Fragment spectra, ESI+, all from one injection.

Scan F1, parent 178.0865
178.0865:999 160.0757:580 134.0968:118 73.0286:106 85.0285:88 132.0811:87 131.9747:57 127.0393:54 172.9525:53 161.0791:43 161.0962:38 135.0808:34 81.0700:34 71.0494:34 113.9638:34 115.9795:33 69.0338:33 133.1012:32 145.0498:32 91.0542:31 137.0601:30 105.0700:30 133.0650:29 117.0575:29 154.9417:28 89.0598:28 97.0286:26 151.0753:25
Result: Best ion formula, uncertain: C10H12NO2+. RT 113 s.
Peaks:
- m/z 178.0865 C10H12NO2+ precursor
- m/z 160.0757 C10H10NO+ loss of H2O
- m/z 151.0753 C9H11O2+ loss of HCN
- m/z 137.0601 C8H9O2+ loss of C2H3N
- m/z 135.0808 C9H11O+ loss of HNCO
- m/z 134.0968 C9H12N+ loss of CO2
- m/z 133.0650 C9H9O+ loss of CH3NO
- m/z 132.0811 C9H10N+ loss of CH2O2
- m/z 105.0700 C8H9+ loss of C2H3NO2
- m/z 97.0286 C5H5O2+ loss of C5H7N
- m/z 91.0542 C7H7+ loss of C3H5NO2
- m/z 85.0285 C4H5O2+ loss of C6H7N
- m/z 81.0700 C6H9+ loss of C4H3NO2
- m/z 73.0286 C3H5O2+ loss of C7H7N
- m/z 71.0494 C4H7O+ loss of C6H5NO
- m/z 69.0338 C4H5O+ loss of C6H7NO

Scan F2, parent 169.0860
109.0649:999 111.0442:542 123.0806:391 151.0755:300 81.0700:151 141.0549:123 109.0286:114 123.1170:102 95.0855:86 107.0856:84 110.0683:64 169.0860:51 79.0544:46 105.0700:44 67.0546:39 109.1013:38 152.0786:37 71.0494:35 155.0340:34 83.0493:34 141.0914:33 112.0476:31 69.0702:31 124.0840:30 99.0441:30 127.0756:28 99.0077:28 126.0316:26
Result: Ion formula C9H13O3+; adduct and structure open. RT 115 s.
Candidates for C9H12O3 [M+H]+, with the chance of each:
- 18% 3-methyl-2-(3-oxobutyl)-2H-furan-5-one, CC(=O)CCC1OC(=O)C=C1C
- 4% Epoxyoxophorone, CC1(C)CC(=O)C2OC2(C)C1=O
- 3% 2-(3-oxobutyl)cyclopentane-1,3-dione, CC(=O)CCC1C(=O)CCC1=O
- 3% CC(=O)CCC1=C(C)COC1=O (in silico)
- 72% none of these
Peaks:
- m/z 169.0860 C9H13O3+ precursor
- m/z 151.0755 C9H11O2+ loss of H2O
- m/z 141.0549 C7H9O3+ loss of C2H4
- m/z 123.0806 C8H11O+ loss of CH2O2
- m/z 111.0442 C6H7O2+ loss of C3H6O
- m/z 109.0649 C7H9O+ loss of C2H4O2
- m/z 109.0286 C6H5O2+ loss of C3H8O
- m/z 107.0856 C8H11+ loss of CH2O3
- m/z 105.0700 C8H9+ loss of CH2O2 + H2O
- m/z 95.0855 C7H11+ loss of C2H2O3
- m/z 81.0700 C6H9+ loss of C3H4O3
- m/z 79.0544 C6H7+ loss of C3H6O3

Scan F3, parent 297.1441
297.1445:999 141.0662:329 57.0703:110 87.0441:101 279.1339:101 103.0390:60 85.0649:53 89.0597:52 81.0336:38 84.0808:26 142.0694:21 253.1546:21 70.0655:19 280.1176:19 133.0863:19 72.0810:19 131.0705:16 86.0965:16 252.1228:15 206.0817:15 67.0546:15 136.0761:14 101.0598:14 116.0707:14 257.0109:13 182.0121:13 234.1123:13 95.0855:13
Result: Best ion formula, uncertain: C14H21N2O5+. RT 115 s.
Peaks:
- m/z 297.1445 C14H21N2O5+ precursor
- m/z 280.1176 C14H18NO5+ loss of NH3
- m/z 279.1339 C14H19N2O4+ loss of H2O
- m/z 253.1546 C13H21N2O3+ loss of CO2
- m/z 252.1228 C13H18NO4+ loss of CH3NO
- m/z 206.0817 C11H12NO3+ loss of C3H9NO2
- m/z 141.0662 C6H9N2O2+ loss of C8H12O3
- m/z 136.0761 C8H10NO+ loss of C6H11NO4
- m/z 133.0863 C6H13O3+ loss of C8H8N2O2
- m/z 131.0705 C6H11O3+ loss of C8H10N2O2
- m/z 116.0707 C5H10NO2+ loss of C9H11NO3
- m/z 103.0390 C4H7O3+ loss of C10H14N2O2
- m/z 101.0598 C5H9O2+ loss of C9H12N2O3
- m/z 89.0597 C4H9O2+
- m/z 87.0441 C4H7O2+
- m/z 86.0965 C5H12N+
- m/z 85.0649 C5H9O+
- m/z 84.0808 C5H10N+
- m/z 81.0336 C5H5O+
- m/z 72.0810 C4H10N+
- m/z 70.0655 C4H8N+
- m/z 67.0546 C5H7+
- m/z 57.0703 C4H9+

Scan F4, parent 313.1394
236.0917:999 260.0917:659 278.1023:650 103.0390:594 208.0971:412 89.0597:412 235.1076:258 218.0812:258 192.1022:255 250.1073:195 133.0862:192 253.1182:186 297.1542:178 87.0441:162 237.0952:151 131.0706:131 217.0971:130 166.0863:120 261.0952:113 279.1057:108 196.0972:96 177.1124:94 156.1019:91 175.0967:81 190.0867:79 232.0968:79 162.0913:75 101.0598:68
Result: Ion formula C14H21N2O6+; adduct and structure open. RT 116 s.
Peaks:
- m/z 278.1023 C14H16NO5+ loss of H2O + NH3
- m/z 260.0917 C14H14NO4+ loss of 2 H2O + NH3
- m/z 253.1182 C12H17N2O4+ loss of C2H4O2
- m/z 250.1073 C13H16NO4+ loss of CH5NO2
- m/z 236.0917 C12H14NO4+ loss of C2H7NO2
- m/z 235.1076 C12H15N2O3+ loss of C2H6O3
- m/z 232.0968 C13H14NO3+ loss of CH7NO3
- m/z 218.0812 C12H12NO3+ loss of C2H9NO3
- m/z 217.0971 C12H13N2O2+ loss of C2H8O4
- m/z 208.0971 C11H14NO3+ loss of C3H7NO3
- m/z 196.0972 C10H14NO3+ loss of C4H7NO3
- m/z 192.1022 C11H14NO2+ loss of C3H7NO4
- m/z 190.0867 C11H12NO2+ loss of C3H9NO4
- m/z 177.1124 C8H17O4+ loss of C6H4N2O2
- m/z 175.0967 C8H15O4+ loss of C6H6N2O2
- m/z 166.0863 C9H12NO2+ loss of C5H9NO4
- m/z 162.0913 C10H12NO+ loss of C4H9NO5
- m/z 156.1019 C8H14NO2+ loss of C6H7NO4
- m/z 133.0862 C6H13O3+ loss of C8H8N2O3
- m/z 131.0706 C6H11O3+ loss of C8H10N2O3
- m/z 103.0390 C4H7O3+
- m/z 101.0598 C5H9O2+
- m/z 89.0597 C4H9O2+
- m/z 87.0441 C4H7O2+

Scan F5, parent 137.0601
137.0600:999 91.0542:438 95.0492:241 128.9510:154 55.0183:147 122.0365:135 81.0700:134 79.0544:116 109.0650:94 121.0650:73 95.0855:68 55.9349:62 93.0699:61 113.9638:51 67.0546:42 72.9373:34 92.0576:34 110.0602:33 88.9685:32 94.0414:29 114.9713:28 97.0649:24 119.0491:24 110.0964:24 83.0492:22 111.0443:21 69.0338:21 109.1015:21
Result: Ion formula C8H9O2+; adduct and structure open. RT 118 s.
Candidates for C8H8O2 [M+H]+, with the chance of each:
- 5% 3-(5-Methyl-2-furyl)prop-2-enal, Cc1ccc(C=CC=O)o1
- 5% 3-methylidene-4,6a-dihydro-3aH-cyclopenta[b]furan-2-one, C=C1C(=O)OC2C=CCC12
- 90% none of these
Peaks:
- m/z 137.0600 C8H9O2+ precursor
- m/z 122.0365 C7H6O2+•
- m/z 119.0491 C8H7O+ loss of H2O
- m/z 111.0443 C6H7O2+ loss of C2H2
- m/z 109.0650 C7H9O+ loss of CO
- m/z 95.0492 C6H7O+ loss of C2H2O
- m/z 93.0699 C7H9+ loss of CO2
- m/z 91.0542 C7H7+ loss of CH2O2
- m/z 83.0492 C5H7O+ loss of C3H2O
- m/z 81.0700 C6H9+ loss of C2O2
- m/z 79.0544 C6H7+ loss of C2H2O2
- m/z 69.0338 C4H5O+ loss of C4H4O
- m/z 67.0546 C5H7+ loss of C3H2O2
- m/z 55.0183 C3H3O+ loss of C5H6O

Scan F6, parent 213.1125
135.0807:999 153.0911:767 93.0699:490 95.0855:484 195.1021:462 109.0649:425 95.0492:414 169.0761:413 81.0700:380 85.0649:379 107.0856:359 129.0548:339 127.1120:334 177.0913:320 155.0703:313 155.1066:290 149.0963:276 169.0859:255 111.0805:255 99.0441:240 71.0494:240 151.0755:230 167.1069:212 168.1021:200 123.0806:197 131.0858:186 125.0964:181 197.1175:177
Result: Formula only (level 4): ion C11H17O4+; adduct uncertain. RT 119 s.
Peaks:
- m/z 195.1021 C11H15O3+ loss of H2O
- m/z 177.0913 C11H13O2+ loss of 2 H2O
- m/z 169.0859 C9H13O3+ loss of C2H4O
- m/z 167.1069 C10H15O2+ loss of CH2O2
- m/z 155.1066 C9H15O2+ loss of C2H2O2
- m/z 155.0703 C8H11O3+ loss of C3H6O
- m/z 153.0911 C9H13O2+ loss of C2H4O2
- m/z 151.0755 C9H11O2+ loss of C2H6O2
- m/z 149.0963 C10H13O+ loss of CH2O2 + H2O
- m/z 135.0807 C9H11O+ loss of C2H6O3
- m/z 131.0858 C10H11+ loss of CH6O4
- m/z 129.0548 C6H9O3+ loss of C5H8O
- m/z 127.1120 C8H15O+ loss of C3H2O3
- m/z 125.0964 C8H13O+ loss of C3H4O3
- m/z 123.0806 C8H11O+ loss of C3H6O3
- m/z 111.0805 C7H11O+ loss of C4H6O3
- m/z 109.0649 C7H9O+ loss of C4H8O3
- m/z 107.0856 C8H11+ loss of C3H6O4
- m/z 99.0441 C5H7O2+ loss of C6H10O2
- m/z 95.0855 C7H11+ loss of C4H6O4
- m/z 95.0492 C6H7O+ loss of C5H10O3
- m/z 93.0699 C7H9+ loss of C4H8O4
- m/z 85.0649 C5H9O+ loss of C6H8O3
- m/z 81.0700 C6H9+ loss of C5H8O4
- m/z 71.0494 C4H7O+ loss of C7H10O3

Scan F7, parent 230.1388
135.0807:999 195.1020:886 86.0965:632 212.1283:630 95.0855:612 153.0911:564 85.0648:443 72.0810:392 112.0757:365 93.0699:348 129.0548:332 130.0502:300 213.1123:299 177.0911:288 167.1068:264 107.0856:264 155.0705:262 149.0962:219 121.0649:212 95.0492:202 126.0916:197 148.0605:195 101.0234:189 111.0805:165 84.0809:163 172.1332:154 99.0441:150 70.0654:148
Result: Ion formula C11H20NO4+; adduct and structure open. RT 120 s.
Peaks:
- m/z 213.1123 C11H17O4+ loss of NH3
- m/z 212.1283 C11H18NO3+ loss of H2O
- m/z 195.1020 C11H15O3+ loss of H2O + NH3
- m/z 177.0911 C11H13O2+ loss of 2 H2O + NH3
- m/z 172.1332 C9H18NO2+ loss of C2H2O2
- m/z 167.1068 C10H15O2+ loss of CH5NO2
- m/z 155.0705 C8H11O3+ loss of C3H9NO
- m/z 153.0911 C9H13O2+ loss of C2H7NO2
- m/z 149.0962 C10H13O+ loss of CH7NO3
- m/z 135.0807 C9H11O+ loss of C2H9NO3
- m/z 129.0548 C6H9O3+ loss of C5H11NO
- m/z 121.0649 C8H9O+ loss of C3H11NO3
- m/z 111.0805 C7H11O+ loss of C4H9NO3
- m/z 107.0856 C8H11+ loss of C3H9NO4
- m/z 101.0234 C4H5O3+ loss of C7H15NO
- m/z 99.0441 C5H7O2+ loss of C6H13NO2
- m/z 95.0855 C7H11+ loss of C4H9NO4
- m/z 95.0492 C6H7O+ loss of C5H13NO3
- m/z 93.0699 C7H9+ loss of C4H11NO4
- m/z 85.0648 C5H9O+ loss of C6H11NO3

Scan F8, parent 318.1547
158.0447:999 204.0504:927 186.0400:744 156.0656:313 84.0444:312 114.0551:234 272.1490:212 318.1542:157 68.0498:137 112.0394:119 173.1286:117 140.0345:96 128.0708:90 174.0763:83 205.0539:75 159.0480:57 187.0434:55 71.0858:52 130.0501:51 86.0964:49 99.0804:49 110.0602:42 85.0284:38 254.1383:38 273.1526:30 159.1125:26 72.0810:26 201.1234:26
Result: Likely formula C14H23NO7 ([M+H]+, ion C14H24NO7+). Class: Carboxylic acids and derivatives. RT 120 s.
Peaks:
- m/z 318.1542 C14H24NO7+ precursor
- m/z 272.1490 C13H22NO5+ loss of CH2O2
- m/z 204.0504 C7H10NO6+ loss of C7H14O
- m/z 186.0400 C7H8NO5+ loss of C7H16O2
- m/z 174.0763 C7H12NO4+ loss of C7H12O3
- m/z 158.0447 C6H8NO4+ loss of C8H16O3
- m/z 156.0656 C7H10NO3+ loss of C7H14O4
- m/z 140.0345 C6H6NO3+ loss of C8H18O4
- m/z 130.0501 C5H8NO3+ loss of C9H16O4
- m/z 128.0708 C6H10NO2+ loss of C8H14O5
- m/z 114.0551 C5H8NO2+
- m/z 112.0394 C5H6NO2+
- m/z 110.0602 C6H8NO+
- m/z 99.0804 C6H11O+
- m/z 86.0964 C5H12N+
- m/z 84.0444 C4H6NO+
- m/z 71.0858 C5H11+
- m/z 68.0498 C4H6N+

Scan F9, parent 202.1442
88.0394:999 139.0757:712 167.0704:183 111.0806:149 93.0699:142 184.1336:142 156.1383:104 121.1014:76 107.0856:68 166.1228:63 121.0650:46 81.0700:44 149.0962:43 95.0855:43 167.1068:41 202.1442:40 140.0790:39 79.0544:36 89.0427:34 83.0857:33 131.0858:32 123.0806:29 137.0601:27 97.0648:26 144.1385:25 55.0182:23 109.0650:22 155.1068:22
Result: Best ion formula, uncertain: C10H20NO3+. RT 122 s.
Peaks:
- m/z 202.1442 C10H20NO3+ precursor
- m/z 184.1336 C10H18NO2+ loss of H2O
- m/z 167.1068 C10H15O2+ loss of H2O + NH3
- m/z 166.1228 C10H16NO+ loss of 2 H2O
- m/z 156.1383 C9H18NO+ loss of CH2O2
- m/z 149.0962 C10H13O+ loss of 2 H2O + NH3
- m/z 139.0757 C8H11O2+ loss of C2H9NO
- m/z 121.1014 C9H13+ loss of CH7NO3
- m/z 121.0650 C8H9O+ loss of C2H11NO2
- m/z 111.0806 C7H11O+ loss of C3H9NO2
- m/z 107.0856 C8H11+ loss of C2H9NO3
- m/z 95.0855 C7H11+ loss of C3H9NO3
- m/z 93.0699 C7H9+ loss of C3H11NO3
- m/z 88.0394 C3H6NO2+ loss of C7H14O
- m/z 81.0700 C6H9+ loss of C4H11NO3

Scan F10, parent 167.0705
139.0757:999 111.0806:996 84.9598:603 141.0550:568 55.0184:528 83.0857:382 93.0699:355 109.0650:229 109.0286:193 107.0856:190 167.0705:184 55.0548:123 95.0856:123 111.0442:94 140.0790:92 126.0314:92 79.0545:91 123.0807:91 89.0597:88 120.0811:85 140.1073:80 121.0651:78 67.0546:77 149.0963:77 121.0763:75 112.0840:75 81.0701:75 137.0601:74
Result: Ion formula C9H11O3+; adduct and structure open. RT 122 s.
Peaks:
- m/z 167.0705 C9H11O3+ precursor
- m/z 141.0550 C7H9O3+ loss of C2H2
- m/z 139.0757 C8H11O2+ loss of CO
- m/z 137.0601 C8H9O2+ loss of CH2O
- m/z 123.0807 C8H11O+ loss of CO2
- m/z 121.0651 C8H9O+ loss of CH2O2
- m/z 111.0806 C7H11O+ loss of C2O2
- m/z 111.0442 C6H7O2+ loss of C3H4O
- m/z 109.0650 C7H9O+ loss of C2H2O2
- m/z 109.0286 C6H5O2+ loss of C3H6O
- m/z 95.0856 C7H11+ loss of C2O3
- m/z 93.0699 C7H9+ loss of C2H2O3
- m/z 83.0857 C6H11+ loss of C3O3
- m/z 81.0701 C6H9+ loss of C3H2O3
- m/z 79.0545 C6H7+ loss of C3H4O3
- m/z 67.0546 C5H7+ loss of C4H4O3
- m/z 55.0548 C4H7+ loss of C5H4O3
- m/z 55.0184 C3H3O+ loss of C6H8O2

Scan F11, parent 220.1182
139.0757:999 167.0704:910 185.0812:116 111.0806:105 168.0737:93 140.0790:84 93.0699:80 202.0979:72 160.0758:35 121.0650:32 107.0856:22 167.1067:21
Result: Likely formula C9H14O5 ([M+NH4]+, ion C9H18NO5+). RT 123 s.
Candidates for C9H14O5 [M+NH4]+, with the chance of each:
- 5% 4-oxononanedioic acid, O=C(O)CCCCC(=O)CCC(=O)O
- 5% 5-oxononanedioic acid, O=C(O)CCCC(=O)CCCC(=O)O
- 90% none of these
Peaks:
- m/z 185.0812 C9H13O4+ loss of H2O + NH3
- m/z 167.0704 C9H11O3+ loss of 2 H2O + NH3
- m/z 139.0757 C8H11O2+ loss of CH7NO3
- m/z 111.0806 C7H11O+ loss of C2H7NO4
- m/z 93.0699 C7H9+ loss of C2H9NO5

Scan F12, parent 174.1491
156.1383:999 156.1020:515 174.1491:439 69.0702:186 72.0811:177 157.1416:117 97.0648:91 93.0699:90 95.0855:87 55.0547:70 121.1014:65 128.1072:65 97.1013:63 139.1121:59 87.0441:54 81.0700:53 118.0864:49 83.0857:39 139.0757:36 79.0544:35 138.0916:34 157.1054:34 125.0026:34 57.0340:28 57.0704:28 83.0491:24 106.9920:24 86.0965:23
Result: Ion formula C9H20NO2+; adduct and structure open. RT 123 s.
Candidates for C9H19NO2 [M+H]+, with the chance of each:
- 20% 9-aminononanoic acid, NCCCCCCCCC(=O)O
- 80% none of these
Peaks:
- m/z 174.1491 C9H20NO2+ precursor
- m/z 156.1383 C9H18NO+ loss of H2O
- m/z 139.1121 C9H15O+ loss of H2O + NH3
- m/z 128.1072 C7H14NO+ loss of C2H6O
- m/z 121.1014 C9H13+ loss of 2 H2O + NH3
- m/z 118.0864 C5H12NO2+ loss of C4H8
- m/z 97.1013 C7H13+ loss of C2H7NO2
- m/z 97.0648 C6H9O+ loss of C3H11NO
- m/z 95.0855 C7H11+ loss of C2H9NO2
- m/z 93.0699 C7H9+ loss of C2H11NO2
- m/z 87.0441 C4H7O2+ loss of C5H13N
- m/z 81.0700 C6H9+ loss of C3H11NO2
- m/z 72.0811 C4H10N+ loss of C5H10O2
- m/z 69.0702 C5H9+ loss of C4H11NO2
- m/z 55.0547 C4H7+ loss of C5H13NO2

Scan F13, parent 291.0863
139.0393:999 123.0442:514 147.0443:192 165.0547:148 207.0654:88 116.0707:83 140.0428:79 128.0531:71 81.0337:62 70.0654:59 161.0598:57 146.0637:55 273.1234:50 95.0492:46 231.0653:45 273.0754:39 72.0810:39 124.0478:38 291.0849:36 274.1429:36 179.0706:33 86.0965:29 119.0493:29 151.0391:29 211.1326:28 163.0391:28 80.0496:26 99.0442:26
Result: Level 3: C15H14O6 | [M+H]+ | epicatechin or isomer | Oc1cc(O)c2c(c1)OC(c1ccc(O)c(O)c1)C(O)C2 Ambiguous: 3`,4,4`,5,7-Pentahydroxyflavan (Oc1cc(O)c2c(c1)OC(c1ccc(O)c(O)c1)CC2O) fits too. Belongs to Flavonoids. RT 124 s.
Peaks:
- m/z 291.0849 C15H15O6+ precursor
- m/z 207.0654 C11H11O4+ loss of C4H4O2
- m/z 179.0706 C10H11O3+ loss of C5H4O3
- m/z 165.0547 C9H9O3+ loss of C6H6O3
- m/z 163.0391 C9H7O3+ loss of C6H8O3
- m/z 161.0598 C10H9O2+ loss of C5H6O4
- m/z 151.0391 C8H7O3+ loss of C7H8O3
- m/z 147.0443 C9H7O2+ loss of C6H8O4
- m/z 139.0393 C7H7O3+ loss of C8H8O3
- m/z 123.0442 C7H7O2+ loss of C8H8O4
- m/z 119.0493 C8H7O+ loss of C7H8O5
- m/z 95.0492 C6H7O+ loss of C9H8O5

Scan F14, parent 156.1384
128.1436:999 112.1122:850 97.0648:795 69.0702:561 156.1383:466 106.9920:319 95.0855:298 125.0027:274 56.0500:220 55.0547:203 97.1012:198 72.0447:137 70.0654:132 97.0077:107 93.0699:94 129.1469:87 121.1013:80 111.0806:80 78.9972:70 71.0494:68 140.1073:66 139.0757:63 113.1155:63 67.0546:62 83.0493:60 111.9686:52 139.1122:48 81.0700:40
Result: Ion formula C9H18NO+; adduct and structure open. RT 127 s.
Peaks:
- m/z 156.1383 C9H18NO+ precursor
- m/z 140.1073 C8H14NO+ loss of CH4
- m/z 139.1122 C9H15O+ loss of NH3
- m/z 128.1436 C8H18N+ loss of CO
- m/z 121.1013 C9H13+ loss of H2O + NH3
- m/z 112.1122 C7H14N+ loss of C2H4O
- m/z 111.0806 C7H11O+ loss of C2H7N
- m/z 97.1012 C7H13+ loss of C2H5NO
- m/z 97.0648 C6H9O+ loss of C3H9N
- m/z 95.0855 C7H11+ loss of C2H7NO
- m/z 93.0699 C7H9+ loss of C2H9NO
- m/z 83.0493 C5H7O+ loss of C4H11N
- m/z 81.0700 C6H9+ loss of C3H9NO
- m/z 72.0447 C3H6NO+ loss of C6H12
- m/z 71.0494 C4H7O+ loss of C5H11N
- m/z 70.0654 C4H8N+ loss of C5H10O
- m/z 69.0702 C5H9+ loss of C4H9NO
- m/z 67.0546 C5H7+ loss of C4H11NO
- m/z 56.0500 C3H6N+ loss of C6H12O
- m/z 55.0547 C4H7+ loss of C5H11NO

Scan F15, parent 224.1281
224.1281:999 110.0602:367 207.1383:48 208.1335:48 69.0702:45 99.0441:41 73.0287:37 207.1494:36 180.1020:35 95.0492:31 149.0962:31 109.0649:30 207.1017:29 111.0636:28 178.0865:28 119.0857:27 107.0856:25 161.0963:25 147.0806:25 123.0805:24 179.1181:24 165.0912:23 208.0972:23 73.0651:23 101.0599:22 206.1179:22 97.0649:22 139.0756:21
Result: Ion formula C12H18NO3+; adduct and structure open. RT 128 s.
Peaks:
- m/z 224.1281 C12H18NO3+ precursor
- m/z 208.0972 C11H14NO3+ loss of CH4
- m/z 207.1017 C12H15O3+ loss of NH3
- m/z 206.1179 C12H16NO2+ loss of H2O
- m/z 180.1020 C10H14NO2+ loss of C2H4O
- m/z 178.0865 C10H12NO2+ loss of C2H6O
- m/z 165.0912 C10H13O2+ loss of C2H5NO
- m/z 161.0963 C11H13O+ loss of CH5NO2
- m/z 149.0962 C10H13O+ loss of C2H5NO2
- m/z 147.0806 C10H11O+ loss of C2H7NO2
- m/z 139.0756 C8H11O2+ loss of C4H7NO
- m/z 123.0805 C8H11O+ loss of C4H7NO2
- m/z 119.0857 C9H11+ loss of C3H7NO3
- m/z 110.0602 C6H8NO+ loss of C6H10O2
- m/z 109.0649 C7H9O+ loss of C5H9NO2
- m/z 107.0856 C8H11+ loss of C4H7NO3
- m/z 101.0599 C5H9O2+ loss of C7H9NO
- m/z 99.0441 C5H7O2+ loss of C7H11NO
- m/z 97.0649 C6H9O+ loss of C6H9NO2
- m/z 95.0492 C6H7O+ loss of C6H11NO2
- m/z 73.0651 C4H9O+ loss of C8H9NO2
- m/z 73.0287 C3H5O2+ loss of C9H13NO
- m/z 69.0702 C5H9+ loss of C7H9NO3

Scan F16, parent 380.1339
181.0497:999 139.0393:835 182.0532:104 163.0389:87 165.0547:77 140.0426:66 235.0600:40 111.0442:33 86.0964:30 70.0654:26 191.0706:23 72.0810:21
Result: Likely formula C18H18O8 ([M+NH4]+, ion C18H22NO8+). RT 128 s.
Peaks:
- m/z 235.0600 C12H11O5+ loss of C6H11NO3
- m/z 181.0497 C9H9O4+ loss of C9H13NO4
- m/z 165.0547 C9H9O3+
- m/z 163.0389 C9H7O3+
- m/z 139.0393 C7H7O3+

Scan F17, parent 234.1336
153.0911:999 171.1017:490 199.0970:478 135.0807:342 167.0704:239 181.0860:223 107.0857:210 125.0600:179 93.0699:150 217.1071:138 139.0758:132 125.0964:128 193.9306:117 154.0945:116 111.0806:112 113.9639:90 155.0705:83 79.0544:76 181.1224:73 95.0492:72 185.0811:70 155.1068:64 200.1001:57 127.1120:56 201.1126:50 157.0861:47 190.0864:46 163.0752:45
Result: Ion formula C10H20NO5+; adduct and structure open. RT 128 s.
Peaks:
- m/z 217.1071 C10H17O5+ loss of NH3
- m/z 199.0970 C10H15O4+ loss of H2O + NH3
- m/z 185.0811 C9H13O4+ loss of CH7NO
- m/z 181.0860 C10H13O3+ loss of 2 H2O + NH3
- m/z 171.1017 C9H15O3+ loss of CH5NO2
- m/z 167.0704 C9H11O3+ loss of CH9NO2
- m/z 163.0752 C10H11O2+ loss of H9NO3
- m/z 157.0861 C8H13O3+ loss of C2H7NO2
- m/z 155.1068 C9H15O2+ loss of CH5NO3
- m/z 155.0705 C8H11O3+ loss of C2H9NO2
- m/z 153.0911 C9H13O2+ loss of CH7NO3
- m/z 139.0758 C8H11O2+ loss of C2H9NO3
- m/z 135.0807 C9H11O+ loss of CH9NO4
- m/z 127.1120 C8H15O+ loss of C2H5NO4
- m/z 125.0964 C8H13O+ loss of C2H7NO4
- m/z 125.0600 C7H9O2+ loss of C3H11NO3
- m/z 111.0806 C7H11O+ loss of C3H9NO4
- m/z 107.0857 C8H11+ loss of C2H9NO5
- m/z 95.0492 C6H7O+ loss of C4H13NO4
- m/z 93.0699 C7H9+ loss of C3H11NO5
- m/z 79.0544 C6H7+ loss of C4H13NO5

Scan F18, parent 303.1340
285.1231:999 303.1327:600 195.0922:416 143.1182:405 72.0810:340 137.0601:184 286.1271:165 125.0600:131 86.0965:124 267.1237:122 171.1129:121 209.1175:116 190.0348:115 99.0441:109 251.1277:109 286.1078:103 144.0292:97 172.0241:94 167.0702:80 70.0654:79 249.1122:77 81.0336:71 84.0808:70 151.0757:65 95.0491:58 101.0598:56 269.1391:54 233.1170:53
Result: Likely formula C16H18N2O4 ([M+H]+, ion C16H19N2O4+). RT 129 s.
Candidates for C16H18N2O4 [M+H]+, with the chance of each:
- 52% Aspergillspin B, OCC(O)C(O)CC(O)c1nccc2c1[nH]c1ccccc12
- 48% none of these
Peaks:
- m/z 303.1327 C16H19N2O4+ precursor
- m/z 286.1078 C16H16NO4+ loss of NH3
- m/z 285.1231 C16H17N2O3+ loss of H2O
- m/z 249.1122 C14H17O4+ loss of C2H2N2
- m/z 233.1170 C14H17O3+ loss of C2H2N2O
- m/z 209.1175 C12H17O3+ loss of C4H2N2O
- m/z 195.0922 C13H11N2+ loss of C3H8O4
- m/z 171.1129 C8H15N2O2+ loss of C8H4O2
- m/z 167.0702 C9H11O3+ loss of C7H8N2O
- m/z 151.0757 C9H11O2+ loss of C7H8N2O2
- m/z 144.0292 C5H6NO4+ loss of C11H13N
- m/z 137.0601 C8H9O2+ loss of C8H10N2O2
- m/z 125.0600 C7H9O2+ loss of C9H10N2O2
- m/z 101.0598 C5H9O2+
- m/z 99.0441 C5H7O2+
- m/z 95.0491 C6H7O+
- m/z 86.0965 C5H12N+
- m/z 84.0808 C5H10N+
- m/z 81.0336 C5H5O+
- m/z 72.0810 C4H10N+
- m/z 70.0654 C4H8N+

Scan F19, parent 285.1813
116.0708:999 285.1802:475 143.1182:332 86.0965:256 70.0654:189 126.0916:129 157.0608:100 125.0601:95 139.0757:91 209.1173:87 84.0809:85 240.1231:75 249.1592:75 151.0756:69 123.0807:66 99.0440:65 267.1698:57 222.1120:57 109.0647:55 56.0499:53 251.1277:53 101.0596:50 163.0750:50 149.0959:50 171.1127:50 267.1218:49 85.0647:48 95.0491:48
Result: Likely formula C14H24N2O4 ([M+H]+, ion C14H25N2O4+). Class: Carboxylic acids and derivatives. RT 129 s.
Peaks:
- m/z 285.1802 C14H25N2O4+ precursor
- m/z 267.1698 C14H23N2O3+ loss of H2O
- m/z 249.1592 C14H21N2O2+ loss of 2 H2O
- m/z 240.1231 C12H18NO4+ loss of C2H7N
- m/z 222.1120 C12H16NO3+ loss of C2H9NO
- m/z 209.1173 C12H17O3+ loss of C2H8N2O
- m/z 171.1127 C8H15N2O2+ loss of C6H10O2
- m/z 157.0608 C6H9N2O3+ loss of C8H16O
- m/z 151.0756 C9H11O2+ loss of C5H14N2O2
- m/z 149.0959 C10H13O+ loss of C4H12N2O3
- m/z 143.1182 C7H15N2O+ loss of C7H10O3
- m/z 139.0757 C8H11O2+ loss of C6H14N2O2
- m/z 126.0916 C7H12NO+ loss of C7H13NO3
- m/z 125.0601 C7H9O2+ loss of C7H16N2O2
- m/z 123.0807 C8H11O+ loss of C6H14N2O3
- m/z 116.0708 C5H10NO2+ loss of C9H15NO2
- m/z 109.0647 C7H9O+ loss of C7H16N2O3
- m/z 101.0596 C5H9O2+ loss of C9H16N2O2
- m/z 99.0440 C5H7O2+ loss of C9H18N2O2
- m/z 95.0491 C6H7O+ loss of C8H18N2O3
- m/z 86.0965 C5H12N+ loss of C9H13NO4
- m/z 85.0647 C5H9O+
- m/z 84.0809 C5H10N+
- m/z 70.0654 C4H8N+
- m/z 56.0499 C3H6N+

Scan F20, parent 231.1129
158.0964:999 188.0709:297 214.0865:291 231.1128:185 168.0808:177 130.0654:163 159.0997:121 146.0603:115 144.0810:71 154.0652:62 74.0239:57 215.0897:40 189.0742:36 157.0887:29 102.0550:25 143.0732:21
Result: Neutral formula C13H14N2O2 ([M+H]+); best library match Tetrahydroharman-3-carboxylic acid, SMILES CC1NC(C(=O)O)Cc2c1[nH]c1ccccc21. Belongs to Alkaloids and derivatives > Harmala alkaloids. RT 129 s.
Peaks:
- m/z 231.1128 C13H15N2O2+ precursor
- m/z 214.0865 C13H12NO2+ loss of NH3
- m/z 188.0709 C11H10NO2+ loss of C2H5N
- m/z 168.0808 C12H10N+ loss of CH5NO2
- m/z 158.0964 C11H12N+ loss of C2H3NO2
- m/z 154.0652 C11H8N+ loss of C2H7NO2
- m/z 146.0603 C9H8NO+ loss of C4H7NO
- m/z 144.0810 C10H10N+ loss of C3H5NO2
- m/z 130.0654 C9H8N+ indolylmethyl (quinolinium)
- m/z 102.0550 C4H8NO2+ loss of C9H7N
- m/z 74.0239 C2H4NO2+ loss of C11H11N

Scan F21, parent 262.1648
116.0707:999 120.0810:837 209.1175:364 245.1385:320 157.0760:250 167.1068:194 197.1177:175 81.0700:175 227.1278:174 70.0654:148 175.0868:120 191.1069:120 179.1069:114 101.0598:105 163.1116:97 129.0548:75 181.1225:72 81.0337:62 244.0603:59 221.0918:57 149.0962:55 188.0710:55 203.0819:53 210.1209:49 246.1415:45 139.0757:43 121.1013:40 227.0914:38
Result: Ion formula C12H24NO5+; adduct and structure open. RT 130 s.
Peaks:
- m/z 245.1385 C12H21O5+ loss of NH3
- m/z 227.1278 C12H19O4+ loss of H2O + NH3
- m/z 209.1175 C12H17O3+ loss of 2 H2O + NH3
- m/z 197.1177 C11H17O3+ loss of CH7NO2
- m/z 191.1069 C12H15O2+ loss of H9NO3
- m/z 181.1225 C11H17O2+ loss of CH7NO3
- m/z 179.1069 C11H15O2+ loss of CH9NO3
- m/z 167.1068 C10H15O2+ loss of C2H9NO3
- m/z 163.1116 C11H15O+ loss of CH9NO4
- m/z 149.0962 C10H13O+ loss of C2H11NO4
- m/z 139.0757 C8H11O2+ loss of C4H13NO3
- m/z 129.0548 C6H9O3+ loss of C6H15NO2
- m/z 101.0598 C5H9O2+ loss of C7H15NO3
- m/z 81.0700 C6H9+ loss of C6H15NO5
- m/z 81.0337 C5H5O+ loss of C7H19NO4

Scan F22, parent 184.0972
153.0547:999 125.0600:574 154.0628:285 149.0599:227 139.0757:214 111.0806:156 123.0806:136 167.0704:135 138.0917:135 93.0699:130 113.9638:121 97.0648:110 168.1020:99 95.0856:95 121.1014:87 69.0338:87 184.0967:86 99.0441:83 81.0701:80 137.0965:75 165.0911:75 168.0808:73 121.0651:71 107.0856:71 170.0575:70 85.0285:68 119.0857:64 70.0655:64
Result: Ion formula C9H14NO3+; adduct and structure open. RT 131 s.
Peaks:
- m/z 184.0967 C9H14NO3+ precursor
- m/z 167.0704 C9H11O3+ loss of NH3
- m/z 154.0628 C8H10O3+•
- m/z 153.0547 C8H9O3+ loss of CH5N
- m/z 149.0599 C9H9O2+ loss of H2O + NH3
- m/z 139.0757 C8H11O2+ loss of CH3NO
- m/z 138.0917 C8H12NO+ loss of CH2O2
- m/z 125.0600 C7H9O2+ loss of C2H5NO
- m/z 123.0806 C8H11O+ loss of CH3NO2
- m/z 121.0651 C8H9O+ loss of CH5NO2
- m/z 111.0806 C7H11O+ loss of C2H3NO2
- m/z 107.0856 C8H11+ loss of CH3NO3
- m/z 99.0441 C5H7O2+ loss of C4H7NO
- m/z 97.0648 C6H9O+ loss of C3H5NO2
- m/z 95.0856 C7H11+ loss of C2H3NO3
- m/z 93.0699 C7H9+ loss of C2H5NO3
- m/z 85.0285 C4H5O2+ loss of C5H9NO
- m/z 81.0701 C6H9+ loss of C3H5NO3
- m/z 70.0655 C4H8N+ loss of C5H6O3
- m/z 69.0338 C4H5O+ loss of C5H9NO2

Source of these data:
Organism or sample type: Homo sapiens
Acquired on: Q Exactive
Study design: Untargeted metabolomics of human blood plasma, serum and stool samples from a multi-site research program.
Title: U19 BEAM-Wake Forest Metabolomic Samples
